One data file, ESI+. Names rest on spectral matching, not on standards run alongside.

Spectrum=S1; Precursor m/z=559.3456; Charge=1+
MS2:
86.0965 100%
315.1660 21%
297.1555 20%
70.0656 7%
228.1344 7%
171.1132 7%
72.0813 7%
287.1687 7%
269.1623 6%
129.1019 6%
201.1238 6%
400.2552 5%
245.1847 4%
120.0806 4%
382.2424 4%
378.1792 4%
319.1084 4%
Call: Ion C25H47N6O8+, likely [M+H]+ of C25H46N6O8; structure open. Likely class: Carboxylic acids and derivatives. Confidence 0.95. It comes off at 3.0 min.

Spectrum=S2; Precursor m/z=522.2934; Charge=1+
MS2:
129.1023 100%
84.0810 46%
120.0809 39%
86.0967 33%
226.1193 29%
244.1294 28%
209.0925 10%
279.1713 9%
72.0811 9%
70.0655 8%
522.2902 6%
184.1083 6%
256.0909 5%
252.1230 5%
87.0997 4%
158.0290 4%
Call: The ion is C25H40N5O7+. Confidence 0.98. It comes off at 3.1 min.

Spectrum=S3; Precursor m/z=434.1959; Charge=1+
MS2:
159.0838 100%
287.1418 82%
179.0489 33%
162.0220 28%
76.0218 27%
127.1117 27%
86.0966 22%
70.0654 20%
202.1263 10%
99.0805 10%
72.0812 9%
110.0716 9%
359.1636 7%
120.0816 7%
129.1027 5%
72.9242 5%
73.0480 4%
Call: Fragments: 287.1418 C13H23N2O3S+, 162.0220 C5H8NO3S+, 159.0838 C8H15OS+. Ion C18H32N3O7S+, likely [M+H]+ of C18H31N3O7S; structure open. Likely class: Carboxylic acids and derivatives. Confidence 0.95. It comes off at 3.2 min.
Structure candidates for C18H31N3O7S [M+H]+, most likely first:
CCCCCC(=O)CCSCC(NC(=O)CCC(N)C(=O)O)C(=O)NCC(=O)O (in silico), p=0.22
none of these, p=0.78

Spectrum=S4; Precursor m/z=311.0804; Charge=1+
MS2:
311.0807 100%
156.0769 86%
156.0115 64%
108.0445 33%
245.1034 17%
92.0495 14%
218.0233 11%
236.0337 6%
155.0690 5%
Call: Assigned ions: 245.1034 C12H13N4O2+, 156.0769 C6H10N3O2+, 156.0115 C6H6NO2S+, 108.0445 C6H6NO+. Neutral formula C12H14N4O4S ([M+H]+); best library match Sulfadimethoxine, SMILES COc1cc(NS(=O)(=O)c2ccc(N)cc2)nc(OC)n1. The spectrum does not separate it from Sulfadoxine (COc1ncnc(NS(=O)(=O)c2ccc(N)cc2)c1OC). It comes off at 3.5 min.

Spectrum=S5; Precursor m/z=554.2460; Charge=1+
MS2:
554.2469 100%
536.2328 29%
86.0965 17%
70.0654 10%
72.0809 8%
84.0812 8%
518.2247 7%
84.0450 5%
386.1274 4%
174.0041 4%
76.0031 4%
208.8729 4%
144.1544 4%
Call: Level 4: C23H39NO14 | [M+H]+. It comes off at 3.7 min.

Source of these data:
Sample origin: Mus musculus
Acquired on: Q Exactive
Sample: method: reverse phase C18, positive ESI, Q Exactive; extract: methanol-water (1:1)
Data set: ABX 3D Mouse Plates 1-16
